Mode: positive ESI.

{"spectrum": 1, "z": "1+", "precMz": 123.0553, "ions": [[78.034, 1, "C5H4N+ loss of CH3NO"], [80.050, 16, "C5H6N+ loss of HNCO"], [81.045, 1, "C4H5N2+ loss of C2H2O"], [95.049, 4], [96.044, 6, "C5H6NO+ loss of HCN"], [106.029, 4, "C6H4NO+ loss of NH3"], [123.055, 100, "C6H7N2O+ (precursor)"]]}
Interpretation: Nicotinamide, NC(=O)c1cccnc1; C6H6N2O, [M+H]+. No standard was run. Likely class: Pyridines and derivatives. RT 0.3 min.
Chance of each structure for C6H6N2O [M+H]+: 93% Nicotinamide, NC(=O)c1cccnc1; 7% other

{"spectrum": 2, "z": "1+", "precMz": 388.2200, "ions": [[72.081, 16, "C4H10N+"], [76.041, 7], [84.044, 14, "C4H6NO+"], [84.081, 65, "C5H10N+"], [86.096, 86, "C5H12N+"], [121.962, 7], [129.102, 100, "C6H13N2O+"], [130.050, 36, "C5H8NO3+"], [147.077, 67, "C5H11N2O3+"], [180.044, 8], [237.200, 8], [240.135, 11, "C11H18N3O3+"], [260.162, 9]]}
Interpretation: Composition C16H30N5O6+; not identified further. Likely class: Polypeptides. RT 0.5 min.

{"spectrum": 3, "z": "1+", "precMz": 200.1393, "ions": [[60.045, 14, "C2H6NO+"], [69.070, 6, "C5H9+"], [74.097, 8, "C4H12N+"], [86.096, 100, "C5H12N+"], [87.055, 13, "C3H7N2O+"], [98.024, 6, "C4H4NO2+"], [128.107, 10, "C7H14NO+ loss of C2H4N2O"], [138.091, 7, "C8H12NO+ loss of CH6N2O"], [141.102, 14, "C7H13N2O+ loss of C2H5NO"], [155.118, 18, "C8H15N2O+ loss of CH3NO"], [173.128, 32, "C8H17N2O2+ loss of HCN"]]}
Interpretation: Composition C9H18N3O2+; not identified further. Likely class: Carboxylic acids and derivatives. RT 2.6 min.

{"spectrum": 4, "z": "1+", "precMz": 521.2715, "ions": [[72.081, 7, "C4H10N+"], [75.055, 9, "C2H7N2O+"], [84.081, 7, "C5H10N+"], [86.096, 99, "C5H12N+"], [87.055, 13, "C3H7N2O+"], [120.081, 84, "C8H10N+"], [129.102, 9, "C6H13N2O+"], [133.061, 90, "C4H9N2O3+"], [143.118, 89, "C7H15N2O+"], [191.118, 100, "C11H15N2O+"], [205.097, 13, "C11H13N2O2+"], [219.113, 82, "C12H15N2O2+"], [276.135, 85, "C14H18N3O3+"], [361.225, 28]]}
Interpretation: Ion C24H37N6O7+, likely [M+H]+ of C24H36N6O7; structure open. Likely class: Polypeptides. RT 2.8 min.
Chance of each structure for C24H36N6O7 [M+H]+: 45% CCC(C)C(NC(=O)CNC(=O)C(Cc1ccccc1)NC(=O)C(C)N)C(=O)NC(CC(N)=O)C(=O)O; 55% other

{"spectrum": 5, "z": "1+", "precMz": 459.3176, "ions": [[70.066, 4, "C4H8N+"], [74.060, 29, "C3H8NO+"], [86.096, 100, "C5H12N+"], [132.102, 8, "C6H14NO2+"], [187.144, 8, "C9H19N2O2+"], [199.180, 61, "C11H23N2O+"], [215.139, 16, "C10H19N2O3+"], [227.175, 16, "C12H23N2O2+"], [233.150, 49, "C10H21N2O4+"], [328.226, 5]]}
Interpretation: Ion C22H43N4O6+, likely [M+H]+ of C22H42N4O6; structure open. Likely class: Polypeptides. RT 3.3 min.

{"spectrum": 6, "z": "1+", "precMz": 521.2968, "ions": [[50.050, 6], [79.914, 7], [86.096, 100, "C5H12N+"], [120.080, 13, "C8H10N+"], [128.939, 7], [139.975, 6], [199.180, 12, "C11H23N2O+"], [227.175, 13, "C12H23N2O2+"], [231.112, 11, "C13H15N2O2+"], [264.765, 8], [277.117, 30, "C14H17N2O4+"], [493.052, 8]]}
Interpretation: Ion C26H41N4O7+, likely [M+H]+ of C26H40N4O7; structure open. RT 3.4 min.
Chance of each structure for C26H40N4O7 [M+H]+: 11% CCC(C)C(N)C(=O)NC(C(=O)NC(CCC(=O)O)C(=O)NC(Cc1ccccc1)C(=O)O)C(C)CC (in silico); 4% CCC(C)C(N)C(=O)NC(CC(C)C)C(=O)NC(CCC(=O)O)C(=O)NC(Cc1ccccc1)C(=O)O (in silico); 4% CCC(C)C(NC(=O)C(N)CC(C)C)C(=O)NC(CCC(=O)O)C(=O)NC(Cc1ccccc1)C(=O)O (in silico); 81% other

{"spectrum": 7, "z": "1+", "precMz": 245.1174, "ions": [[55.055, 7, "C4H7+"], [82.032, 6], [86.096, 16], [106.139, 6], [137.060, 14, "C8H9O2+"], [165.055, 85, "C9H9O3+ loss of C6H8"], [175.076, 37, "C11H11O2+ loss of C4H6O"], [176.083, 8], [189.091, 66, "C12H13O2+ loss of C3H4O"], [203.107, 38, "C13H15O2+ loss of C2H2O"], [217.122, 95, "C14H17O2+ loss of CO"], [218.126, 8], [227.107, 10, "C15H15O2+ loss of H2O"], [245.118, 100, "C15H17O3+ (precursor)"]]}
Interpretation: Formula only (level 4): ion C15H17O3+; adduct uncertain. RT 3.5 min.

{"spectrum": 8, "z": "1+", "precMz": 349.2371, "ions": [[85.065, 33, "C5H9O+"], [107.085, 27, "C8H11+"], [133.101, 24, "C10H13+"], [147.116, 29, "C11H15+"], [159.116, 23, "C12H15+"], [253.194, 24], [269.189, 20], [271.206, 47, "C19H27O+ loss of C2H6O3"], [289.216, 69, "C19H29O2+ loss of C2H4O2"], [295.205, 23, "C21H27O+ loss of 3 H2O"], [313.216, 77, "C21H29O2+ loss of 2 H2O"], [331.226, 100, "C21H31O3+ loss of H2O"], [332.230, 20], [349.237, 48, "C21H33O4+ (precursor)"]]}
Interpretation: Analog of Alfaxalone (CC(=O)C1CCC2C3CCC4CC(O)CCC4(C)C3C(=O)CC12C); mass difference +15.9949, +O. Ion C21H33O4+, neutral C21H32O4. The scaffold is a hypothesis. RT 4.1 min.

{"spectrum": 9, "z": "1+", "precMz": 250.1045, "ions": [[97.127, 5], [144.033, 6], [162.044, 22], [179.104, 100, "C9H16NaO2+ loss of C2HNO2"], [180.108, 7], [182.049, 8], [201.195, 7], [205.051, 25], [250.105, 53, "C11H17NNaO4+ (precursor)"]]}
Interpretation: Composition C11H17NNaO4+; not identified further. This ion alone may not settle the call. RT 4.2 min.

{"spectrum": 10, "z": "1+", "precMz": 342.2643, "ions": [[60.081, 6, "C3H10N+"], [81.070, 4, "C6H9+"], [85.029, 100, "C4H5O2+"], [95.085, 4, "C7H11+"], [283.188, 13], [342.259, 35]]}
Interpretation: Composition C19H36NO4+; not identified further. Likely class: Fatty Acyls. RT 5.1 min.

{"spectrum": 11, "z": "1+", "precMz": 315.1121, "ions": [[68.047, 1], [92.050, 1, "C6H6N+"], [105.034, 19, "C7H5O+"], [223.063, 5, "C14H9NO2+•"], [237.066, 7, "C14H9N2O2+ loss of C6H6"], [238.073, 4], [247.182, 1], [297.101, 6, "C20H13N2O+ loss of H2O"], [315.112, 100, "C20H15N2O2+ (precursor)"]]}
Interpretation: Ion C20H15N2O2+, likely [M+H]+ of C20H14N2O2; structure open. RT 6.6 min.
Chance of each structure for C20H14N2O2 [M+H]+: 48% 1-amino-4-anilinoanthracene-9,10-dione, Nc1ccc(Nc2ccccc2)c2c1C(=O)c1ccccc1C2=O; 52% other

{"spectrum": 12, "z": "1+", "precMz": 263.2002, "ions": [[69.070, 21, "C5H9+"], [81.070, 42, "C6H9+"], [93.070, 43, "C7H9+"], [95.086, 39, "C7H11+"], [107.086, 49, "C8H11+"], [109.101, 28, "C8H13+"], [119.085, 20, "C9H11+"], [121.101, 51, "C9H13+"], [133.101, 12, "C10H13+"], [135.117, 46, "C10H15+"], [147.117, 21, "C11H15+"], [149.132, 100, "C11H17+"], [203.179, 12], [263.201, 81, "C17H27O2+ (precursor)"]]}
Interpretation: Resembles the [M+H-H2O]+ spectrum of FA 18:3;O (m/z 277.2162); the precursor differs by -CH2. That gives C17H27O2+. The link is tentative. RT 6.7 min.

{"spectrum": 13, "z": "1+", "precMz": 199.1691, "ions": [[55.055, 55, "C4H7+"], [57.070, 40, "C4H9+"], [69.070, 100, "C5H9+"], [74.097, 60], [81.070, 32, "C6H9+"], [83.086, 81, "C6H11+"], [91.054, 24, "C7H7+"], [95.085, 26, "C7H11+"], [97.065, 21, "C6H9O+"], [97.101, 52, "C7H13+"], [107.085, 37, "C8H11+ loss of C4H12O2"], [117.959, 19], [121.101, 23, "C9H13+ loss of C3H10O2"], [163.148, 55, "C12H19+ loss of 2 H2O"]]}
Interpretation: Composition C12H23O2+; not identified further. RT 7.0 min.
Chance of each structure: 30% 5-Dodecanolide, CCCCCCCC1CCCC(=O)O1 as [M+H]+; 3% 3-hydroxylauric acid, CCCCCCCCCC(O)CC(=O)O as [M+H-H2O]+; 67% other

{"spectrum": 14, "z": "1+", "precMz": 346.2716, "ions": [[53.954, 5], [80.948, 21], [123.044, 25, "C7H7O2+"], [143.143, 6, "C9H19O+"], [346.272, 100, "C20H37NNaO2+ (precursor)"]]}
Interpretation: Lipid NAE 18:2 (C20H37NO2, [M+Na]+); chains and positions are not fixed. This ion alone may not settle the call. RT 7.1 min.

{"spectrum": 15, "z": "1+", "precMz": 235.2419, "ions": [[57.070, 6, "C4H9+"], [67.055, 61, "C5H7+"], [69.070, 6, "C5H9+"], [81.070, 100, "C6H9+"], [83.085, 7, "C6H11+"], [95.085, 87, "C7H11+"], [96.088, 4], [109.101, 86, "C8H13+"], [123.117, 44, "C9H15+"], [137.132, 19, "C10H17+ loss of C7H14"], [188.926, 5], [235.243, 26, "C17H31+ (precursor)"]]}
Interpretation: Composition C17H31+; not identified further. RT 7.2 min.
Chance of each structure: 14% heptadeca-8,10-dien-7-ol, CCCCCCC=CC=CC(O)CCCCCC as [M+H-H2O]+; 14% heptadeca-9,11-dien-8-ol, CCCCCC=CC=CC(O)CCCCCCC as [M+H-H2O]+; 13% heptadeca-7,9-dien-6-ol, CCCCCCCC=CC=CC(O)CCCCC as [M+H-H2O]+; 8% 3Z,6Z,9Z-Heptadecatriene, CCC=CCC=CCC=CCCCCCCC as [M+H]+; 51% other

{"spectrum": 16, "z": "1+", "precMz": 423.2894, "ions": [[81.070, 23, "C6H9+"], [95.086, 36, "C7H11+"], [109.101, 19, "C8H13+"], [119.085, 10, "C9H11+"], [121.101, 11, "C9H13+"], [123.117, 11, "C9H15+"], [133.101, 8, "C10H13+"], [147.117, 10, "C11H15+"], [151.075, 100, "C9H11O2+"], [161.133, 11, "C12H17+"], [175.112, 8, "C12H15O+"], [191.107, 35, "C12H15O2+"], [325.215, 8], [423.289, 54, "C28H39O3+ (precursor)"]]}
Interpretation: Composition C28H39O3+; not identified further. RT 7.5 min.

{"spectrum": 17, "z": "1+", "precMz": 177.0910, "ions": [[83.086, 3], [93.070, 8, "C7H9+ loss of C4H4O2"], [95.086, 8, "C7H11+ loss of C4H2O2"], [107.086, 16, "C8H11+ loss of C3H2O2"], [121.065, 9, "C8H9O+ loss of C3H4O"], [121.101, 21, "C9H13+ loss of C2O2"], [134.096, 3], [135.116, 4], [135.926, 3], [149.096, 20, "C10H13O+ loss of CO"], [149.133, 3], [153.937, 11], [171.947, 3], [177.091, 100, "C11H13O2+ (precursor)"]]}
Interpretation: Composition C11H13O2+; not identified further. RT 7.9 min.

{"spectrum": 18, "z": "1+", "precMz": 396.3472, "ions": [[86.097, 100, "C5H12N+"], [132.102, 77, "C6H14NO2+"], [152.132, 6], [166.186, 5], [290.092, 5], [328.230, 7], [337.181, 24], [355.193, 10]]}
Interpretation: Ion C24H46NO3+, likely [M+H]+ of C24H45NO3; structure open. Likely class: Carboxylic acids and derivatives. RT 8.3 min.

{"spectrum": 19, "z": "1+", "precMz": 341.3524, "ions": [[57.070, 16, "C4H9+"], [130.159, 100, "C8H20N+"], [206.229, 8], [341.353, 36, "C21H45N2O+ (precursor)"]]}
Interpretation: Composition C21H45N2O+; not identified further. Likely class: Organic carbonic acids and derivatives. RT 8.7 min.
Chance of each structure for C21H44N2O [M+H]+: 33% 1-dodecyl-3-(2,2,3,3-tetramethylbutyl)urea, CCCCCCCCCCCCNC(=O)NCC(C)(C)C(C)(C)C; 4% 1-dodecyl-3-octylurea, CCCCCCCCCCCCNC(=O)NCCCCCCCC; 3% N,N-dibutyl-4-(dibutylamino)pentanamide, CCCCN(CCCC)C(=O)CCC(C)N(CCCC)CCCC; 60% other

{"spectrum": 20, "z": "1+", "precMz": 498.3580, "ions": [[96.999, 5], [107.049, 100, "C7H7O+"], [122.977, 7], [163.111, 54, "C11H15O+"], [191.106, 10, "C12H15O2+"], [219.175, 33, "C15H23O+"], [229.087, 13], [247.169, 40, "C16H23O2+"], [285.148, 46, "C18H21O3+"]]}
Interpretation: Composition C31H48NO4+; not identified further. RT 8.8 min.

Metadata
Sample origin: Rattus
Acquired on: Q Exactive
Preparation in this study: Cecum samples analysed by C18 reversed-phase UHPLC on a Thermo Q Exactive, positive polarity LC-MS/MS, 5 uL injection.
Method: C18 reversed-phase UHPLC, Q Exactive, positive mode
Material: cecum
Data set: SEED - Rat Cecum
MassIVE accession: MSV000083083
